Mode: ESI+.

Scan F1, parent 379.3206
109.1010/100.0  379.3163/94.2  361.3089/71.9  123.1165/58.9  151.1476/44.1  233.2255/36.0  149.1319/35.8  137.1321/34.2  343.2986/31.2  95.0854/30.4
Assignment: Ion formula C24H43O3+; adduct and structure open. Estimated probability 0.98. RT = 20.6 min.
Peak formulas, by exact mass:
  379.3163 C24H43O3+ (precursor)
  361.3089 C24H41O2+ loss of H2O
  343.2986 C24H39O+ loss of 2 H2O
  233.2255 C17H29+
  151.1476 C11H19+
  149.1319 C11H17+
  137.1321 C10H17+
  123.1165 C9H15+
  109.1010 C8H13+
  95.0854 C7H11+

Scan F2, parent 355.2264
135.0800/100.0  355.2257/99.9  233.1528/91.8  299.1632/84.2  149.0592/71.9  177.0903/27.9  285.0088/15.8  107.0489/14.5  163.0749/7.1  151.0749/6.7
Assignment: Likely formula C23H30O3 ([M+H]+, ion C23H31O3+). Estimated probability 0.98. RT = 21.5 min.
Peak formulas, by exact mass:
  355.2257 C23H31O3+ (precursor)
  299.1632 C19H23O3+ loss of C4H8
  233.1528 C15H21O2+
  177.0903 C11H13O2+
  163.0749 C10H11O2+
  151.0749 C9H11O2+
  149.0592 C9H9O2+
  135.0800 C9H11O+
  107.0489 C7H7O+

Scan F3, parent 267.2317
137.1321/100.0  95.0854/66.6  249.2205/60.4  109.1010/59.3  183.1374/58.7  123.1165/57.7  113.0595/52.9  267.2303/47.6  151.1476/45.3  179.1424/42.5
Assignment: Likely formula C17H30O2 ([M+H]+, ion C17H31O2+). Estimated probability 0.75. RT = 21.7 min.
Peak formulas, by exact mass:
  267.2303 C17H31O2+ (precursor)
  249.2205 C17H29O+ loss of H2O
  183.1374 C11H19O2+ loss of C6H12
  179.1424 C12H19O+ loss of C5H12O
  151.1476 C11H19+
  137.1321 C10H17+
  123.1165 C9H15+
  113.0595 C6H9O2+
  109.1010 C8H13+
  95.0854 C7H11+
Chance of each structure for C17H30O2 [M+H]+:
  4-dodecyl-2-methyl-2H-furan-5-one, CCCCCCCCCCCCC1=CC(C)OC1=O: 0.11
  Capensifuranone, CCCC(C)CC(C)CC(C)C1OC(=O)C(C)=C1C: 0.07
  2-heptyl-4-hexyl-2H-furan-5-one, CCCCCCCC1C=C(CCCCCC)C(=O)O1: 0.06
  none of these: 0.76

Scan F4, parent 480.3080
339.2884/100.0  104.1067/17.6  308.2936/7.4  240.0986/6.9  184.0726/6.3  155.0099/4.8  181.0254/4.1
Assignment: Ion formula C23H47NO7P+; adduct and structure open. Class: Glycerophospholipids. Estimated probability 1.00. RT = 22.5 min.
Peak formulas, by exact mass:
  339.2884 C21H39O3+
  308.2936 C20H38NO+
  240.0986 C8H19NO5P+
  184.0726 C5H15NO4P+
  181.0254 C5H10O5P+
  155.0099 C3H8O5P+
  104.1067 C5H14NO+

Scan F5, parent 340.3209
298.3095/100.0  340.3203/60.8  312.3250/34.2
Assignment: Ion formula C21H42NO2+; adduct and structure open. Estimated probability 1.00. RT = 22.6 min.
Peak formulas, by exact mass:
  340.3203 C21H42NO2+ (precursor)
  312.3250 C20H42NO+ loss of CO
  298.3095 C19H40NO+ loss of C2H2O

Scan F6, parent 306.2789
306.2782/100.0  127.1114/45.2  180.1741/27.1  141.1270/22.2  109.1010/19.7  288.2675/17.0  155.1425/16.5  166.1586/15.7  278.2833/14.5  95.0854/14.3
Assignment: Ion formula C20H36NO+; adduct and structure open. Estimated probability 0.98. RT = 22.7 min.
Peak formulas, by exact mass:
  306.2782 C20H36NO+ (precursor)
  288.2675 C20H34N+ loss of H2O
  278.2833 C19H36N+ loss of CO
  180.1741 C12H22N+
  166.1586 C11H20N+
  155.1425 C10H19O+
  141.1270 C9H17O+
  127.1114 C8H15O+
  109.1010 C8H13+
  95.0854 C7H11+

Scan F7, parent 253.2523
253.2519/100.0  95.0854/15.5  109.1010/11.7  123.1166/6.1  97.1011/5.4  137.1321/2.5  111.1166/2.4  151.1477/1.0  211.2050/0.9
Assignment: Ion formula C17H33O+; adduct and structure open. Estimated probability 1.00. RT = 23.9 min.
Peak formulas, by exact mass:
  253.2519 C17H33O+ (precursor)
  211.2050 C14H27O+ loss of C3H6
  151.1477 C11H19+
  137.1321 C10H17+
  123.1166 C9H15+
  111.1166 C8H15+
  109.1010 C8H13+
  97.1011 C7H13+
  95.0854 C7H11+
Chance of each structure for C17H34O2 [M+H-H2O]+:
  1-hydroxyheptadecan-4-one, CCCCCCCCCCCCCC(=O)CCCO: 0.11
  2-hydroxyheptadecan-4-one, CCCCCCCCCCCCCC(=O)CC(C)O: 0.09
  4-hydroxyheptadecan-6-one, CCCCCCCCCCCC(=O)CC(O)CCC: 0.09
  FA 17:0, CCCCCCCCCCCCCCCCC(=O)O: 0.05
  none of these: 0.66

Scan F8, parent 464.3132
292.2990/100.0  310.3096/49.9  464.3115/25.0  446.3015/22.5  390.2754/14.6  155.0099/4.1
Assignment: Lipid LPE O-18:2 (C23H46NO6P, [M+H]+); chains and positions are not fixed. Estimated probability 0.95. RT = 24.3 min.
Peak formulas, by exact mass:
  464.3115 C23H47NO6P+ (precursor)
  446.3015 C23H45NO5P+ loss of H2O
  390.2754 C20H41NO4P+ loss of C3H6O2
  310.3096 C20H40NO+
  292.2990 C20H38N+
  155.0099 C3H8O5P+

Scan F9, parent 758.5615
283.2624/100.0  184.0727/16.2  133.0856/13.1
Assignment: Likely formula C38H76O13 ([M+NH4]+, ion C38H80NO13+). Estimated probability 0.92. RT = 24.4 min.
Peak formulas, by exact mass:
  283.2624 C18H35O2+
  133.0856 C6H13O3+
Chance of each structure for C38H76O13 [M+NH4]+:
  CCCCCCCCCCCCCCCC(=O)OCCOCCOCCOCCOCCOCCOCCOCCOCCOCCOCCO: 0.61
  none of these: 0.39

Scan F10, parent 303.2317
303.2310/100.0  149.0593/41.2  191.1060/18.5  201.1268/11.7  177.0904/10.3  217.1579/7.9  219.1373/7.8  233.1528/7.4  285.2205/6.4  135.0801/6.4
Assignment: Ion formula C20H31O2+; adduct and structure open. Estimated probability 0.99. RT = 25.7 min.
Peak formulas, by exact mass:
  303.2310 C20H31O2+ (precursor)
  285.2205 C20H29O+ loss of H2O
  233.1528 C15H21O2+ loss of C5H10
  219.1373 C14H19O2+ loss of C6H12
  217.1579 C15H21O+ loss of C5H10O
  201.1268 C14H17O+
  191.1060 C12H15O2+
  177.0904 C11H13O2+
  149.0593 C9H9O2+
  135.0801 C9H11O+

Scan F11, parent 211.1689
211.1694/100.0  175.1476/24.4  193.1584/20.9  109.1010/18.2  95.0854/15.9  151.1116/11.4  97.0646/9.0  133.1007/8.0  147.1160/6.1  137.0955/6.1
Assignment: Ion formula C13H23O2+; adduct and structure open. Estimated probability 1.00. RT = 28.8 min.
Peak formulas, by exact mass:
  211.1694 C13H23O2+ (precursor)
  193.1584 C13H21O+ loss of H2O
  175.1476 C13H19+ loss of 2 H2O
  151.1116 C10H15O+ loss of C3H8O
  147.1160 C11H15+ loss of C2H8O2
  137.0955 C9H13O+ loss of C4H10O
  133.1007 C10H13+ loss of C3H10O2
  109.1010 C8H13+
  97.0646 C6H9O+
  95.0854 C7H11+

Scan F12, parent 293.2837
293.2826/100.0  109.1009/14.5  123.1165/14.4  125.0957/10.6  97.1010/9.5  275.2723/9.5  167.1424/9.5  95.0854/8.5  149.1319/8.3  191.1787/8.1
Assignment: Level 3: related to the [M+H-H2O]+ ion of Lactobacillic acid, CCCCCCC1CC1CCCCCCCCCC(=O)O, with +CH2 (+14.0157 Da). That gives C20H37O+. Likely change: one more CH2 (methylated form or homolog). The link is tentative. RT = 29.0 min.
Peak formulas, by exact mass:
  293.2826 C20H37O+ (precursor)
  275.2723 C20H35+ loss of H2O
  191.1787 C14H23+
  167.1424 C11H19O+
  149.1319 C11H17+
  125.0957 C8H13O+
  123.1165 C9H15+
  109.1009 C8H13+
  97.1010 C7H13+
  95.0854 C7H11+

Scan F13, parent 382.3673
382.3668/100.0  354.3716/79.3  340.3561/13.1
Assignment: Ion formula C24H48NO2+; adduct and structure open. Estimated probability 0.99. RT = 29.5 min.
Peak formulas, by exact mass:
  382.3668 C24H48NO2+ (precursor)
  354.3716 C23H48NO+ loss of CO
  340.3561 C22H46NO+ loss of C2H2O

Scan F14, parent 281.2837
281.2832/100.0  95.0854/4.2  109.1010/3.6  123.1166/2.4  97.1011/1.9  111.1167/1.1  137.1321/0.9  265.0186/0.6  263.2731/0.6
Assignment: Ion formula C19H37O+; adduct and structure open. Estimated probability 1.00. RT = 29.7 min.
Peak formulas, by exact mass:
  281.2832 C19H37O+ (precursor)
  263.2731 C19H35+ loss of H2O
  137.1321 C10H17+
  123.1166 C9H15+
  111.1167 C8H15+
  109.1010 C8H13+
  97.1011 C7H13+
  95.0854 C7H11+

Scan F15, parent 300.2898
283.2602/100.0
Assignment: Ion formula C18H38NO2+; adduct and structure open. Estimated probability 0.97. RT = 30.0 min.
Peak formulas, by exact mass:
  283.2602 C18H35O2+ loss of NH3

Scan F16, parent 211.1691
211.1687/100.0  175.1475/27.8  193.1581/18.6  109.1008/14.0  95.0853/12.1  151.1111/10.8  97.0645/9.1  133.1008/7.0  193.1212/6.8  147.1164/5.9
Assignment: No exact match. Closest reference: 3-hydroxylauric acid, CCCCCCCCCC(O)CC(=O)O ([M+H-H2O]+ 199.1693), shifted by +12.0000 (+C). Ion formula C13H23O2+. The formula is firmer than the structure. RT = 30.6 min.
Peak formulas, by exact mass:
  211.1687 C13H23O2+ (precursor)
  193.1581 C13H21O+ loss of H2O
  175.1475 C13H19+ loss of 2 H2O
  151.1111 C10H15O+ loss of C3H8O
  147.1164 C11H15+ loss of C2H8O2
  133.1008 C10H13+ loss of C3H10O2
  109.1008 C8H13+
  97.0645 C6H9O+
  95.0853 C7H11+

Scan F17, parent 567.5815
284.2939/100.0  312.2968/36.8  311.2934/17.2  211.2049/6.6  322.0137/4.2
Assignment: Ion formula C36H75N2O2+; adduct and structure open. Estimated probability 0.94. RT = 32.8 min.
Peak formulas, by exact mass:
  311.2934 C20H39O2+
  284.2939 C18H38NO+
  211.2049 C14H27O+

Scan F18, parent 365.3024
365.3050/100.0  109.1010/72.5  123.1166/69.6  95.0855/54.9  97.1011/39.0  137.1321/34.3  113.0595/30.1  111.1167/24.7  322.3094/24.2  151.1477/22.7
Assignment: Tentative composition C23H41O3+. Estimated probability 0.59. RT = 37.0 min.
Peak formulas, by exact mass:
  365.3050 C23H41O3+ (precursor)
  151.1477 C11H19+
  137.1321 C10H17+
  123.1166 C9H15+
  113.0595 C6H9O2+
  111.1167 C8H15+
  109.1010 C8H13+
  97.1011 C7H13+
  95.0855 C7H11+

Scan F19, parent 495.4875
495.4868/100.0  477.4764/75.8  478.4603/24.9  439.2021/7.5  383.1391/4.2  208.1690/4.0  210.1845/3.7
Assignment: Likely formula C31H62N2O2 ([M+H]+, ion C31H63N2O2+). Estimated probability 0.92. RT = 38.0 min.
Peak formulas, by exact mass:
  495.4868 C31H63N2O2+ (precursor)
  478.4603 C31H60NO2+ loss of NH3
  477.4764 C31H61N2O+ loss of H2O
  210.1845 C13H24NO+
  208.1690 C13H22NO+

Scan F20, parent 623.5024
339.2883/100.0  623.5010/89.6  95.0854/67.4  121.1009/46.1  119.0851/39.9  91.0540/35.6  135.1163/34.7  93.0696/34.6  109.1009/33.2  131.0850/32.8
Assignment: Likely formula C41H68O5 ([M+H-H2O]+, ion C41H67O4+). Class: Glycerolipids. Estimated probability 0.95. RT = 45.2 min.
Peak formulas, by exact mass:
  623.5010 C41H67O4+ (precursor)
  339.2883 C21H39O3+
  135.1163 C10H15+
  131.0850 C10H11+
  121.1009 C9H13+
  119.0851 C9H11+
  109.1009 C8H13+
  95.0854 C7H11+
  93.0696 C7H9+
  91.0540 C7H7+

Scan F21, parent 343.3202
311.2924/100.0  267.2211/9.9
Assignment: Ion formula C21H43O3+; adduct and structure open. Estimated probability 0.95. RT = 46.2 min.
Peak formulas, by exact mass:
  311.2924 C20H39O2+ loss of CH4O

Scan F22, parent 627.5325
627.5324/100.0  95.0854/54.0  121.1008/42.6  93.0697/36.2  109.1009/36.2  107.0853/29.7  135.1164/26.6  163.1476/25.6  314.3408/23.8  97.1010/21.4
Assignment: Likely formula C41H72O5 ([M+H-H2O]+, ion C41H71O4+). Class: Glycerolipids. Estimated probability 0.99. RT = 49.8 min.
Peak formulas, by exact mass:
  627.5324 C41H71O4+ (precursor)
  163.1476 C12H19+
  135.1164 C10H15+
  121.1008 C9H13+
  109.1009 C8H13+
  107.0853 C8H11+
  97.1010 C7H13+
  95.0854 C7H11+
  93.0697 C7H9+

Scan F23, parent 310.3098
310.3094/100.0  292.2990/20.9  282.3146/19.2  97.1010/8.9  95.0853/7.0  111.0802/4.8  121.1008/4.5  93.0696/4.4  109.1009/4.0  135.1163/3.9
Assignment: Ion formula C20H40NO+; adduct and structure open. Estimated probability 1.00. RT = 52.1 min.
Peak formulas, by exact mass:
  310.3094 C20H40NO+ (precursor)
  292.2990 C20H38N+ loss of H2O
  282.3146 C19H40N+ loss of CO
  135.1163 C10H15+
  121.1008 C9H13+
  111.0802 C7H11O+
  109.1009 C8H13+
  97.1010 C7H13+
  95.0853 C7H11+
  93.0696 C7H9+

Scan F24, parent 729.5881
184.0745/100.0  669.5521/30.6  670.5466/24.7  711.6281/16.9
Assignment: Lipid: SM 36:2;O2 (C41H81N2O6P, [M+H]+). Sum composition; the individual chains are not resolved. RT = 53.1 min.
Peak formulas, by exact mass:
  670.5466 C39H77NO5P+ loss of C2H5NO
  669.5521 C40H78O5P+ loss of CH4N2O

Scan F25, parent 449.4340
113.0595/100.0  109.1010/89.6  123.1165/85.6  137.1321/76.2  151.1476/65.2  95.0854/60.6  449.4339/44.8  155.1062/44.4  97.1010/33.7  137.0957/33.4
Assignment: Precursor ion composition C30H57O2+; no structure assigned. RT = 55.0 min.
Peak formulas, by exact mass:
  449.4339 C30H57O2+ (precursor)
  155.1062 C9H15O2+
  151.1476 C11H19+
  137.1321 C10H17+
  137.0957 C9H13O+
  123.1165 C9H15+
  113.0595 C6H9O2+
  109.1010 C8H13+
  97.1010 C7H13+
  95.0854 C7H11+

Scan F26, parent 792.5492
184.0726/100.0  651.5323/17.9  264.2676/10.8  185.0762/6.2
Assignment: Level 4: C45H79NO8P+. RT = 55.8 min.
Peak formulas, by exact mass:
  651.5323 C43H71O4+
  264.2676 C18H34N+
  184.0726 C5H15NO4P+

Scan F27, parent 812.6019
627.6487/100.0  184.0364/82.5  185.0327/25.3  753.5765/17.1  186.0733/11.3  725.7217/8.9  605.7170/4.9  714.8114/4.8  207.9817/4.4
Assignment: Not annotated. RT = 56.1 min

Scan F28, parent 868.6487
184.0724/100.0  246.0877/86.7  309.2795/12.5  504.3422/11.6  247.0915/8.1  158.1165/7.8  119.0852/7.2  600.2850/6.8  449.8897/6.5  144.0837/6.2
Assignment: Unassigned. RT = 57.5 min

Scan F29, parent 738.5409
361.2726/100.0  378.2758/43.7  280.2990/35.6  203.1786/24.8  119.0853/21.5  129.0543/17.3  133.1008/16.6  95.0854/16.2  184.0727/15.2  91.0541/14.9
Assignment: Ion formula C42H77NO7P+; adduct and structure open. Class: Glycerophospholipids. Estimated probability 1.00. RT = 57.7 min.
Peak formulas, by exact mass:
  361.2726 C23H37O3+
  280.2990 C19H38N+
  203.1786 C15H23+
  184.0727 C5H15NO4P+
  133.1008 C10H13+
  129.0543 C6H9O3+
  119.0853 C9H11+
  95.0854 C7H11+
  91.0541 C7H7+

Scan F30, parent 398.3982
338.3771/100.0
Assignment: Likely formula C25H51NO2 ([M+H]+, ion C25H52NO2+). Estimated probability 0.97. RT = 58.3 min.
Peak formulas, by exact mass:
  338.3771 C23H48N+ loss of C2H4O2

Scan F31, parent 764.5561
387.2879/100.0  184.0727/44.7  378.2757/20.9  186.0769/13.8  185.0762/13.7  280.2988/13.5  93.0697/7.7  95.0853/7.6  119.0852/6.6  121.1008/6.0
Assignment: Ion formula C44H79NO7P+; adduct and structure open. Class: Glycerophospholipids. Estimated probability 1.00. RT = 58.3 min.
Peak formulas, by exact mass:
  387.2879 C25H39O3+
  280.2988 C19H38N+
  184.0727 C5H15NO4P+
  121.1008 C9H13+
  119.0852 C9H11+
  95.0853 C7H11+
  93.0697 C7H9+

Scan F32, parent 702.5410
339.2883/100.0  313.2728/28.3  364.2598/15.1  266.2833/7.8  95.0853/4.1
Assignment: Ion formula C39H77NO7P+; adduct and structure open. Class: Glycerophospholipids. Estimated probability 0.99. RT = 58.6 min.
Peak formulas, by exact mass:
  339.2883 C21H39O3+
  313.2728 C19H37O3+
  266.2833 C18H36N+
  95.0853 C7H11+

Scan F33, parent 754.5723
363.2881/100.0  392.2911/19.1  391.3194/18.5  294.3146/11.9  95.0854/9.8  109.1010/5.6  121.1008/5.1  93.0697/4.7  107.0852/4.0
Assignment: Ion formula C43H81NO7P+; adduct and structure open. Class: Glycerophospholipids. Estimated probability 1.00. RT = 60.9 min.
Peak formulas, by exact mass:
  391.3194 C25H43O3+
  363.2881 C23H39O3+
  294.3146 C20H40N+
  121.1008 C9H13+
  109.1010 C8H13+
  107.0852 C8H11+
  95.0854 C7H11+
  93.0697 C7H9+

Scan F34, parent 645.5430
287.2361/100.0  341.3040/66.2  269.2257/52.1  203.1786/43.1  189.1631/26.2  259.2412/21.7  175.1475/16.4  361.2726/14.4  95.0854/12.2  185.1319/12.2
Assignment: Likely formula C41H72O5 ([M+H]+, ion C41H73O5+). Class: Glycerolipids. Estimated probability 1.00. RT = 62.3 min.
Peak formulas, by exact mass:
  361.2726 C23H37O3+
  341.3040 C21H41O3+
  287.2361 C20H31O+
  269.2257 C20H29+
  259.2412 C19H31+
  203.1786 C15H23+
  189.1631 C14H21+
  185.1319 C14H17+
  175.1475 C13H19+
  95.0854 C7H11+

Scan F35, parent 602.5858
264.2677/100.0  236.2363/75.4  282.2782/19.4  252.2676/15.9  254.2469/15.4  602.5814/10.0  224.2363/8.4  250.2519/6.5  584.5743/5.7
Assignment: Fragments are those of a ceramide. Mass fits Cer 40:2;O2, C40H77NO3, as [M+H-H2O]+. Only the total of carbons and double bonds is known. RT = 62.3 min.
Peak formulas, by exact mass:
  602.5814 C40H76NO2+ (precursor)
  584.5743 C40H74NO+ loss of H2O
  282.2782 C18H36NO+
  264.2677 C18H34N+
  254.2469 C16H32NO+
  252.2676 C17H34N+
  250.2519 C17H32N+
  236.2363 C16H30N+
  224.2363 C15H30N+

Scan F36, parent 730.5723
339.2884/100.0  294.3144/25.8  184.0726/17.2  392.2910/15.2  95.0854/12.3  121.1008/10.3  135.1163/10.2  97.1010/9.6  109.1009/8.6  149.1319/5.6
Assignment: Ion formula C41H81NO7P+; adduct and structure open. Class: Glycerophospholipids. Estimated probability 1.00. RT = 62.4 min.
Peak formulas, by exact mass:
  339.2884 C21H39O3+
  294.3144 C20H40N+
  184.0726 C5H15NO4P+
  149.1319 C11H17+
  135.1163 C10H15+
  121.1008 C9H13+
  109.1009 C8H13+
  97.1010 C7H13+
  95.0854 C7H11+

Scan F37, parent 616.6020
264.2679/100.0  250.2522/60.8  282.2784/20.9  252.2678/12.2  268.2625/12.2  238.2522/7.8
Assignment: Ion formula C41H78NO2+; adduct and structure open. Class: Sphingolipids. Estimated probability 0.99. RT = 63.3 min.
Peak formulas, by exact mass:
  282.2784 C18H36NO+
  268.2625 C17H34NO+
  264.2679 C18H34N+
  252.2678 C17H34N+
  250.2522 C17H32N+
  238.2522 C16H32N+

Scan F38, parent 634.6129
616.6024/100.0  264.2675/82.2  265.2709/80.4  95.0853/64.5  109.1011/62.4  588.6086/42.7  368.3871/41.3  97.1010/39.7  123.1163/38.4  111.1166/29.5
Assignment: [M+H]+ of Cer 41:2;O2, C41H79NO3 (rule-based lipid annotation). Sum composition; the individual chains are not resolved. RT = 63.3 min.
Peak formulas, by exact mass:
  616.6024 C41H78NO2+ loss of H2O
  588.6086 C40H78NO+ loss of CH2O2
  368.3871 C24H50NO+
  264.2675 C18H34N+
  123.1163 C9H15+
  111.1166 C8H15+
  109.1011 C8H13+
  97.1010 C7H13+
  95.0853 C7H11+

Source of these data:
Species: Homo sapiens
Instrument: LTQ Orbitrap Velos
Time: 24 h
Method: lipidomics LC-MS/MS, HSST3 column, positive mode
Material: primary lung fibroblasts
Treatment: icMERS-CoV infection
Dataset: Primary human fibroblasts Lipidome response to an icMERS coronavirus (GNPS)
